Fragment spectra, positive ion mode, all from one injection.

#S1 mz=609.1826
413.0869 100 C21H17O9+
431.0975 84 C21H19O10+
395.0759 79
299.0545 77 C16H11O6+
367.0811 40 C20H15O7+
339.0929 27 C12H19O11+
432.1007 27
85.0285 26 C4H5O2+
396.0818 24
329.0658 24 C17H13O7+
414.0889 24
303.0496 19 C15H11O7+
300.0578 18
287.0541 13 C15H11O6+
325.0754 12 C11H17O11+
368.0916 12
353.0723 10 C12H17O12+
147.0460 9
313.0749 9
340.0973 9
311.0591 9
323.0603 9 C11H15O11+
369.0678 9 C12H17O13+
339.0533 7
385.0964 7 C13H21O13+
431.0439 4 C16H15O14+
427.1086 4 C15H23O14+
463.1273 4
Annotation: C28H33O15+; most likely C28H32O15 as [M+H]+. No structure assigned. Retention time: 3.2 min.

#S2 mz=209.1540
109.0648 100 C7H9O+
135.0804 34 C9H11O+ loss of C4H10O
191.1429 31 C13H19O+ loss of H2O
109.1012 15 C8H13+
123.0804 11 C8H11O+ loss of C5H10O
110.0681 9
173.1325 9 C13H17+ loss of 2 H2O
209.1536 9 C13H21O2+ precursor
84.9598 8
131.0856 7 C10H11+ loss of C3H10O2
107.0856 6 C8H11+
192.1462 5
95.0855 5 C7H11+
153.0909 4 C9H13O2+ loss of C4H8
136.0838 4
95.0492 4
133.1011 4
105.0699 3
121.1010 3
93.0699 3
149.0960 3
151.1120 3
81.0700 2
174.1384 2
192.1048 2
149.0597 2
79.0545 2
143.9965 2
Annotation: Composition C13H21O2+; not identified further. Retention time: 3.2 min.

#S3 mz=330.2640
330.2633 100 C18H36NO4+ precursor
312.2523 80 C18H34NO3+ loss of H2O
256.2268 73 C15H30NO2+ loss of C3H6O2
109.1012 44 C8H13+
173.1175 42 C9H17O3+
130.1226 41 C7H16NO+
298.2380 35 C17H32NO3+ loss of CH4O
144.1402 26
207.1271 24
137.0977 24
280.2308 21
155.1086 17
313.2603 17
95.0862 14 C7H11+
250.0994 14
124.0882 14
119.0860 12 C9H11+
286.2386 11 C16H32NO3+ loss of C2H4O
315.0527 9
100.1129 7 C6H14N+
268.0158 6
81.0705 6 C6H9+
93.0705 6 C7H9+
84.9604 5
86.0971 5 C5H12N+
316.0583 5
97.0655 5 C6H9O+
299.1779 5
Annotation: Composition C18H36NO4+; not identified further. Retention time: 3.3 min.

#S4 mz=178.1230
178.1227 100 C11H16NO+ precursor
119.0492 48 C8H7O+ loss of C3H9N
150.0550 32
91.0543 14 C7H7+ loss of C4H9NO
97.9914 9
95.0491 7 C6H7O+ loss of C5H9N
116.0019 7
147.0441 6
120.0525 5
122.0601 3 C7H8NO+ loss of C4H8
135.0314 3
151.0586 3
133.1011 2 C10H13+ loss of CH3NO
137.0962 2
92.0575 2
165.0423 1
121.0647 1
88.0216 1
155.9747 1
161.0963 1
Annotation: Composition C11H16NO+; not identified further. Retention time: 3.3 min.

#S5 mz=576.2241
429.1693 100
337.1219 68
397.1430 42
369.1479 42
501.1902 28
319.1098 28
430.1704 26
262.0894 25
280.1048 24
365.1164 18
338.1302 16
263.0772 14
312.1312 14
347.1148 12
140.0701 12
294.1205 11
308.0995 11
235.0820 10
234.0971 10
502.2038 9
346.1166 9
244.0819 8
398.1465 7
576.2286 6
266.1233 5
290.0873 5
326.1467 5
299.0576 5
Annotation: Not annotated. Retention time: 3.3 min.

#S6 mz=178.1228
178.1226 100 C11H16NO+ precursor
119.0492 49 C8H7O+ loss of C3H9N
150.0550 34
91.0543 15 C7H7+ loss of C4H9NO
97.9914 9
116.0019 6
120.0523 5
122.0602 4 C7H8NO+ loss of C4H8
151.0585 4
95.0491 3 C6H7O+ loss of C5H9N
135.0314 3
165.0417 2
88.0218 2
92.0576 2
133.1012 1
152.0707 1
155.9745 1
120.0445 1
162.0546 1
124.0758 1
Annotation: Composition C11H16NO+; not identified further. Retention time: 3.4 min.

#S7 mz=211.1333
81.0337 100 C5H5O+
193.1223 55 C12H17O2+ loss of H2O
95.0491 43 C6H7O+
83.0856 42 C6H11+
83.0493 34 C5H7O+
81.0700 27 C6H9+
175.1118 26 C12H15O+ loss of 2 H2O
211.1328 24 C12H19O3+ precursor
157.1013 24 C12H13+ loss of 3 H2O
91.0542 24 C7H7+
119.0855 23 C9H11+ loss of C3H8O3
109.1012 22 C8H13+
147.1169 21 C11H15+ loss of CH2O2 + H2O
79.0544 21 C6H7+
105.0699 20 C8H9+
111.0805 18 C7H11O+
133.1012 17 C10H13+ loss of C2H6O3
93.0699 17 C7H9+
131.0856 15 C10H11+ loss of C2H8O3
166.0500 14
129.0699 14 C10H9+ loss of C2H10O3
194.0448 13
121.1012 13 C9H13+ loss of C3H6O3
95.0856 11 C7H11+
149.0961 11 C10H13O+ loss of C2H6O2
107.0855 10 C8H11+
88.9526 9
97.1013 9 C7H13+
Annotation: Composition C12H19O3+; not identified further. Retention time: 3.6 min.

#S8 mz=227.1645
227.1642 100 C13H23O3+ precursor
97.0648 77 C6H9O+
195.1380 44 C12H19O2+ loss of CH4O
97.1012 31 C7H13+
125.0961 25 C8H13O+
81.0700 16 C6H9+
109.1012 16 C8H13+
107.0855 15 C8H11+
93.0699 15 C7H9+
83.0857 14 C6H11+
177.1275 11 C12H17O+ loss of CH6O2
87.0441 10 C4H7O2+
149.1325 9 C11H17+ loss of C2H6O3
159.1169 9 C12H15+ loss of CH8O3
95.0855 8 C7H11+
135.1167 8 C10H15+ loss of C3H8O3
196.1413 8
135.0804 7
79.0544 7 C6H7+
85.0648 6 C5H9O+
133.1010 6 C10H13+ loss of C3H10O3
98.0681 5
90.9766 5
84.9598 4
131.0856 4 C10H11+ loss of C3H12O3
111.0805 4 C7H11O+
117.0700 4 C9H9+
91.0542 4 C7H7+
Annotation: Composition C13H23O3+; not identified further. Retention time: 3.6 min.

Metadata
Organism: Zea mays with Bacillus subtilis
Mass spectrometer: Q-Exactive
Study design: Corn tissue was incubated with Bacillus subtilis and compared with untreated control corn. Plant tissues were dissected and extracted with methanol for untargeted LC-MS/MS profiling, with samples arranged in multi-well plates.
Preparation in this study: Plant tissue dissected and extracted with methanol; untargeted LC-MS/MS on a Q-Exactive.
Material: corn plant tissue
Extract: methanol
Treatment: Bacillus subtilis inoculation
Dataset: Corn-Bacillus Interaction V
Repository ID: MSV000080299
